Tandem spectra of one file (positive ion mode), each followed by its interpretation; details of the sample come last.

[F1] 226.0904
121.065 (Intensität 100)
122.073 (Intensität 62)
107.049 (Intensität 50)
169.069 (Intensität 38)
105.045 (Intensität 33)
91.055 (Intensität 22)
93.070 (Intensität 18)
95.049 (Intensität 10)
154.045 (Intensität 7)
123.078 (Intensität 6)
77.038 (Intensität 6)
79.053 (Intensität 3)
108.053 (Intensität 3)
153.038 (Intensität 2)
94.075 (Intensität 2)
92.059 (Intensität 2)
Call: Level 2: Methiocarb | C11H15NO2S | [M+H]+ | CNC(=O)Oc1cc(C)c(SC)c(C)c1. Eluted at 3.3 min.
Fragment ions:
m/z 77.038 C6H5+ phenyl
m/z 91.055 C7H7+ (C4H9NO2S lost)
m/z 93.070 C7H9+ (C4H7NO2S lost)
m/z 107.049 C7H7O+ (C4H9NOS lost)
m/z 121.065 C8H9O+ (C3H7NOS lost)
m/z 122.073 C8H10O+•
m/z 153.038 C8H9OS+ (C3H7NO lost)
m/z 169.069 C9H13OS+ (C2H3NO lost)

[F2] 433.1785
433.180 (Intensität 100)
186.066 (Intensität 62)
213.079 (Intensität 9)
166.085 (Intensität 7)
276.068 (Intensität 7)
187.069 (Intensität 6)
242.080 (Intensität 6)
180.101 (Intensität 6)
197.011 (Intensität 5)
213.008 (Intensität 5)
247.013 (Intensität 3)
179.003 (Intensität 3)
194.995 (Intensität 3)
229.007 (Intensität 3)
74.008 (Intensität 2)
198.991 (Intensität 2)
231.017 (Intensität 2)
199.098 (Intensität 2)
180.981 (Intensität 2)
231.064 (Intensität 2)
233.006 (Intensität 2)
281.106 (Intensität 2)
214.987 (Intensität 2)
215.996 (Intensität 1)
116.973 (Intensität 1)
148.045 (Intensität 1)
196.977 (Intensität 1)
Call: [M+Na]+ of C20H30N2O5S. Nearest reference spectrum benfuracarb, CCOC(=O)CCN(SN(C)C(=O)Oc1cccc2c1OC(C)(C)C2)C(C)C; the fit is partial, so an isomer is as likely. Compound class: Organoheterocyclic compounds > Coumarans. Eluted at 5.2 min.
Fragment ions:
m/z 166.085 C7H13NNaO2+
m/z 180.101 C8H15NNaO2+
m/z 186.066 C10H11NaO2+•
m/z 231.064 C11H12NaO4+
m/z 242.080 C12H13NNaO3+ (C8H17NO2S lost)
m/z 276.068 C12H15NNaO3S+ (C8H15NO2 lost)
m/z 433.180 C20H30N2NaO5S+ precursor

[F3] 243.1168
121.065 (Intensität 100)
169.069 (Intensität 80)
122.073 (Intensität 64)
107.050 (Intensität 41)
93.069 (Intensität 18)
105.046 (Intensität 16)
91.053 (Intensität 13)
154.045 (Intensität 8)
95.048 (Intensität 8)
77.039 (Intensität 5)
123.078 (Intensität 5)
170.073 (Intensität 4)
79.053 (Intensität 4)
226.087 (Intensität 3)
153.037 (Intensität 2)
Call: [M+NH4]+ of Ethiofencarb (C11H15NO2S); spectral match. CCSCc1ccccc1OC(=O)NC. Eluted at 3.4 min.
Fragment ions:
m/z 77.039 C6H5+ phenyl
m/z 91.053 C7H7+ benzyl/tropylium
m/z 93.069 C7H9+ (C4H10N2O2S lost)
m/z 105.046 C6H5N2+ (C5H14O2S lost)
m/z 107.050 C7H7O+ (C4H12N2OS lost)
m/z 121.065 C8H9O+ (C3H10N2OS lost)
m/z 122.073 C8H10O+•
m/z 153.037 C8H9OS+ (C3H10N2O lost)
m/z 169.069 C9H13OS+ (C2H6N2O lost)

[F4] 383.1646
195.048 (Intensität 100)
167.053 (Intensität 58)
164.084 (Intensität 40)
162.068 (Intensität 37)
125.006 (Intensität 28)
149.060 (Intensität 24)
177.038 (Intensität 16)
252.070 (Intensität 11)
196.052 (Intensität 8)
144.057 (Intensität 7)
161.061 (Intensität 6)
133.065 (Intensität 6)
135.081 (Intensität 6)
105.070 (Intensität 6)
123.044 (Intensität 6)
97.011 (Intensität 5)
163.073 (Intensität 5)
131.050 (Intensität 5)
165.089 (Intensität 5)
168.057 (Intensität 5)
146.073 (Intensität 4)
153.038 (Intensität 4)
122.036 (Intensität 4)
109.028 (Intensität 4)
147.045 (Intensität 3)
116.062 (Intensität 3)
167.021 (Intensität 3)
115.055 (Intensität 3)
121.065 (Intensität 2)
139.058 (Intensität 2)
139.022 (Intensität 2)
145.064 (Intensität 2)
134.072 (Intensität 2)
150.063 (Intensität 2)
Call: [M+H]+, C18H26N2O5S, CCCCOC(=O)N(C)SN(C)C(=O)Oc1cccc2c1OC(C)(C)C2, furathiocarb [level 2]. Eluted at 4.2 min.
Fragment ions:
m/z 97.011 C5H5S+
m/z 105.070 C8H9+
m/z 109.028 C6H5O2+
m/z 115.055 C9H7+
m/z 121.065 C8H9O+
m/z 123.044 C7H7O2+
m/z 125.006 C6H5OS+
m/z 131.050 C9H7O+
m/z 133.065 C9H9O+
m/z 135.081 C9H11O+
m/z 139.022 C7H7OS+
m/z 139.058 C8H11S+
m/z 145.064 C10H9O+
m/z 147.045 C9H7O2+
m/z 149.060 C9H9O2+
m/z 153.038 C8H9OS+
m/z 161.061 C10H9O2+
m/z 162.068 C10H10O2+•
m/z 164.084 C10H12O2+•
m/z 167.053 C9H11OS+
m/z 177.038 C10H9OS+
m/z 195.048 C10H11O2S+ (C8H16N2O3 lost)
m/z 252.070 C12H14NO3S+ (C6H13NO2 lost)

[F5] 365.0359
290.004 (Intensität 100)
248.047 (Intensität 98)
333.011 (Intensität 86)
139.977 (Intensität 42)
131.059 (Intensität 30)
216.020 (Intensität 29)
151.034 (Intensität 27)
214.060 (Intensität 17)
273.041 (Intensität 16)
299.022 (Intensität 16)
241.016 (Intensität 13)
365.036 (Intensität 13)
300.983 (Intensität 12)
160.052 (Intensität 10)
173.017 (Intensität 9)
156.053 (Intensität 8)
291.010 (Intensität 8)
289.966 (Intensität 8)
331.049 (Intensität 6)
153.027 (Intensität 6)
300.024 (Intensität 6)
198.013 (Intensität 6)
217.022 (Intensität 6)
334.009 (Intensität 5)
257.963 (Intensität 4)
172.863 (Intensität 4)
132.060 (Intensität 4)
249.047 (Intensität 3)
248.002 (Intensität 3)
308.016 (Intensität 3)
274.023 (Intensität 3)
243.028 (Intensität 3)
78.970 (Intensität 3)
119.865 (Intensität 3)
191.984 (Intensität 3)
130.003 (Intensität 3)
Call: [M+Na]+ of C12H14N4O4S2; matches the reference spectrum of S=C(NC(=O)OC)Nc1ccccc1NC(=S)NC(=O)OC. Class: Benzenoids > Benzene and substituted derivatives. Eluted at 2.9 min.
Fragment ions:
m/z 131.059 C6H8N2Na+
m/z 156.053 C7H7N3Na+
m/z 191.984 C5H3N3NaO2S+ (C7H11NO2S lost)
m/z 216.020 C8H7N3NaOS+ (C4H7NO3S lost)
m/z 241.016 C9H6N4NaOS+ (C3H8O3S lost)
m/z 248.047 C9H11N3NaO2S+ (C3H3NO2S lost)
m/z 257.963 C5H5N3NaO4S2+ (C7H9N lost)
m/z 290.004 C10H9N3NaO2S2+ (C2H5NO2 lost)
m/z 365.036 C12H14N4NaO4S2+ precursor

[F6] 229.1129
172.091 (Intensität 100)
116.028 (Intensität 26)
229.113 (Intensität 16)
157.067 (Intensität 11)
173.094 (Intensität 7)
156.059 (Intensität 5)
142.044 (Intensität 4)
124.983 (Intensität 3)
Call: C9H16N4OS, seen as [M+H]+. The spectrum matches Tebuthiuron, CNC(=O)N(C)c1nnc(C(C)(C)C)s1 (MSI level 2). Eluted at 3.5 min.
Fragment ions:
m/z 116.028 C3H6N3S+ (C6H11NO lost)
m/z 142.044 C5H8N3S+ (C4H9NO lost)
m/z 156.059 C6H10N3S+ (C3H7NO lost)
m/z 172.091 C7H14N3S+ (C2H3NO lost)
m/z 229.113 C9H17N4OS+ precursor

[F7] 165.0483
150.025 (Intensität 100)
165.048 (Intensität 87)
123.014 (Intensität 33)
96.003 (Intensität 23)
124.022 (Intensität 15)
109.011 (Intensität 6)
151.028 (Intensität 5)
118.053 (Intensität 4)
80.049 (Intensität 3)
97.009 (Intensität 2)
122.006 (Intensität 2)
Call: The ion is C8H9N2S+. Likely class: Benzothiazoles. May be an in-source fragment. Confidence 1.00. Eluted at 2.7 min.
Fragment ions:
m/z 96.003 C5H4S+•
m/z 109.011 C6H5S+ (C2H4N2 lost)
m/z 123.014 C6H5NS+•
m/z 124.022 C6H6NS+ (C2H3N lost)
m/z 150.025 C7H6N2S+•
m/z 165.048 C8H9N2S+ precursor

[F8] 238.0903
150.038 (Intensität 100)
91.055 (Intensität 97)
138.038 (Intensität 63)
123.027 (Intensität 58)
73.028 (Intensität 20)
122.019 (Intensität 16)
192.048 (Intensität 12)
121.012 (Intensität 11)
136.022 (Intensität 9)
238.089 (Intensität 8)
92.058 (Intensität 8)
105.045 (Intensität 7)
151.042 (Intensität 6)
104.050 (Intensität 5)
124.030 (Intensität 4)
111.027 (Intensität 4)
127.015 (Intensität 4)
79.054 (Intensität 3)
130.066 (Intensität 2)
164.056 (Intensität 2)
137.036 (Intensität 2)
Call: The ion is C12H16NO2S+. Confidence 0.93. Eluted at 3.6 min.
Fragment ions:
m/z 73.028 C3H5O2+ (C9H11NS lost)
m/z 91.055 C7H7+ (C5H9NO2S lost)
m/z 104.050 C7H6N+ (C5H10O2S lost)
m/z 111.027 C6H7S+ (C6H9NO2 lost)
m/z 121.012 C7H5S+ (C5H11NO2 lost)
m/z 122.019 C7H6S+•
m/z 123.027 C7H7S+ (C5H9NO2 lost)
m/z 136.022 C7H6NS+ (C5H10O2 lost)
m/z 138.038 C7H8NS+ (C5H8O2 lost)
m/z 150.038 C8H8NS+ (C4H8O2 lost)
m/z 192.048 C10H10NOS+ (C2H6O lost)
m/z 238.089 C12H16NO2S+ precursor

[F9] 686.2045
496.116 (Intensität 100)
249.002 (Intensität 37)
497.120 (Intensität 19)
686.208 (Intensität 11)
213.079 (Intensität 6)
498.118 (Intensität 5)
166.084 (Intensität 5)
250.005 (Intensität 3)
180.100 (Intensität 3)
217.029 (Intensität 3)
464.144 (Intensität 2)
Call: No annotation. Eluted at 5.1 min.

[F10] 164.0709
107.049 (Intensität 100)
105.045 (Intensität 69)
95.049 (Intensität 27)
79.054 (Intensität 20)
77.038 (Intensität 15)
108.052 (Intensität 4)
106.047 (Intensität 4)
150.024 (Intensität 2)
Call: The ion is C9H10NO2+. Confidence 0.98. Eluted at 3.1 min.
Fragment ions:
m/z 77.038 C6H5+ (C3H5NO2 lost)
m/z 79.054 C6H7+ (C3H3NO2 lost)
m/z 95.049 C6H7O+ (C3H3NO lost)
m/z 107.049 C7H7O+ (C2H3NO lost)

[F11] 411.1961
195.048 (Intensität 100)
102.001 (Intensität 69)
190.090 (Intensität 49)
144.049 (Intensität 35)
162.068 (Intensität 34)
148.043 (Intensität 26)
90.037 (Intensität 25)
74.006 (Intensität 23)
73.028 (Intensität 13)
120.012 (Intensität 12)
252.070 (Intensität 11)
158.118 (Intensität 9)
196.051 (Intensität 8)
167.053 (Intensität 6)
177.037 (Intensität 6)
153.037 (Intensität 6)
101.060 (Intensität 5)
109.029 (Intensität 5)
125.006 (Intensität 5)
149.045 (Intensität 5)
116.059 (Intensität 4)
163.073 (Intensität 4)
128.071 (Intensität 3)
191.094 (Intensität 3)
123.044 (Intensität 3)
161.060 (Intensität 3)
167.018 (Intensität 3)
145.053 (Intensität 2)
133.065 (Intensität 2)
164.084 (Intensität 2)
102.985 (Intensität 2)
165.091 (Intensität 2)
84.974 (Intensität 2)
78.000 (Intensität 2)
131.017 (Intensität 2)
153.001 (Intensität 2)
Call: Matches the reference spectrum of benfuracarb. Formula C20H30N2O5S, ion [M+H]+, structure CCOC(=O)CCN(SN(C)C(=O)Oc1cccc2c1OC(C)(C)C2)C(C)C. Eluted at 4.2 min.
Fragment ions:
m/z 73.028 C3H5O2+
m/z 74.006 C2H4NS+
m/z 78.000 CH4NOS+
m/z 84.974 C3HOS+
m/z 90.037 C3H8NS+
m/z 101.060 C5H9O2+
m/z 102.001 C3H4NOS+
m/z 102.985 C3H3O2S+
m/z 109.029 C6H5O2+
m/z 120.012 C3H6NO2S+
m/z 123.044 C7H7O2+
m/z 125.006 C6H5OS+
m/z 128.071 C6H10NO2+
m/z 131.017 C5H7O2S+
m/z 133.065 C9H9O+
m/z 148.043 C5H10NO2S+
m/z 153.001 C7H5O2S+
m/z 153.037 C8H9OS+
m/z 158.118 C8H16NO2+
m/z 161.060 C10H9O2+
m/z 162.068 C10H10O2+•
m/z 165.091 C10H13O2+
m/z 167.053 C9H11OS+
m/z 177.037 C10H9OS+
m/z 190.090 C8H16NO2S+
m/z 195.048 C10H11O2S+
m/z 252.070 C12H14NO3S+ (C8H17NO2 lost)

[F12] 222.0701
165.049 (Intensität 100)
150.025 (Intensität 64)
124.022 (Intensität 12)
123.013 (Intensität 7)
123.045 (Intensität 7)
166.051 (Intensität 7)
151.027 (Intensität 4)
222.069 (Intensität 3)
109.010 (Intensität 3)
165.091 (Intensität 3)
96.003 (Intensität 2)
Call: Methabenzthiazuron, C10H11N3OS, [M+H]+, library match (level 2). SMILES c12ccccc1nc(N(C)C(=O)NC)s2. Eluted at 3.2 min.
Fragment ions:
m/z 124.022 C6H6NS+ (C4H6N2O lost)
m/z 150.025 C7H6N2S+•
m/z 165.049 C8H9N2S+ (C2H3NO lost)
m/z 222.069 C10H12N3OS+ precursor

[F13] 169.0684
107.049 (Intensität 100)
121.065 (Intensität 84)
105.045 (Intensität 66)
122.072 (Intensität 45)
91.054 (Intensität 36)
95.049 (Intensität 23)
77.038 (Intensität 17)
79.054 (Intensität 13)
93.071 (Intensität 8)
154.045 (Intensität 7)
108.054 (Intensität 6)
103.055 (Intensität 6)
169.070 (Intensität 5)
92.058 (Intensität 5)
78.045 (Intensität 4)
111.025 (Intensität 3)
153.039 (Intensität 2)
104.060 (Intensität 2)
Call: The ion is C9H13OS+. May be an in-source fragment. Confidence 1.00. Eluted at 3.4 min.
Fragment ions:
m/z 77.038 C6H5+ (C3H8OS lost)
m/z 79.054 C6H7+ (C3H6OS lost)
m/z 91.054 C7H7+ (C2H6OS lost)
m/z 93.071 C7H9+ (C2H4OS lost)
m/z 95.049 C6H7O+ (C3H6S lost)
m/z 103.055 C8H7+ (CH6OS lost)
m/z 107.049 C7H7O+ (C2H6S lost)
m/z 121.065 C8H9O+ (CH4S lost)
m/z 122.072 C8H10O+•
m/z 169.070 C9H13OS+ precursor

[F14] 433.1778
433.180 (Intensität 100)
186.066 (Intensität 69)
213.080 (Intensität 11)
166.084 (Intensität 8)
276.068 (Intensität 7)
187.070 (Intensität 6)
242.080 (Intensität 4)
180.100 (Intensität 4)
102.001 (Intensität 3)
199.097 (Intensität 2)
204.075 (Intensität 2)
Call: [M+Na]+, C20H30N2O5S, CCOC(=O)CCN(SN(C)C(=O)Oc1cccc2c1OC(C)(C)C2)C(C)C, benfuracarb [level 2]. Eluted at 4.2 min.
Fragment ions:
m/z 102.001 C3H4NOS+
m/z 166.084 C7H13NNaO2+
m/z 180.100 C8H15NNaO2+
m/z 186.066 C10H11NaO2+•
m/z 199.097 C10H15O4+
m/z 213.080 C7H17O5S+
m/z 242.080 C12H13NNaO3+ (C8H17NO2S lost)
m/z 276.068 C12H15NNaO3S+ (C8H15NO2 lost)
m/z 433.180 C20H30N2NaO5S+ precursor

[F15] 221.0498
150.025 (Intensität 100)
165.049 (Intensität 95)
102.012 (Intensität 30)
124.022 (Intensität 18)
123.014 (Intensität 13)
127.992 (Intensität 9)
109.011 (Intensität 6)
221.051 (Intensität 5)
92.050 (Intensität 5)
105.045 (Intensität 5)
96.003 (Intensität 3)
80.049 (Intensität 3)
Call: Level 2: Thidiazuron | C9H8N4OS | [M+H]+ | O=C(Nc1ccccc1)Nc1cnns1. Eluted at 2.8 min.
Fragment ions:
m/z 80.049 C5H6N+ (C4H3N3OS lost)
m/z 92.050 C6H6N+ (C3H3N3OS lost)
m/z 105.045 C6H5N2+ (C3H4N2OS lost)
m/z 109.011 C6H5S+ (C3H4N4O lost)
m/z 123.014 C6H5NS+•
m/z 124.022 C6H6NS+ (C3H3N3O lost)
m/z 127.992 C3H2N3OS+ (C6H7N lost)
m/z 150.025 C7H6N2S+•
m/z 165.049 C8H9N2S+ (CN2O lost)
m/z 221.051 C9H9N4OS+ precursor

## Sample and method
Instrument: maXis
Method: LC-MS/MS, qTOF maXis II HD
Run type: standard
Material: pesticide standard mix 2
Dataset: Pesticide standards on the qTOF Maxis II HD in positive and negative ionisation mode. Collected for the EU project 3D-Plant2Cells
Keywords: Standards, Pesticides
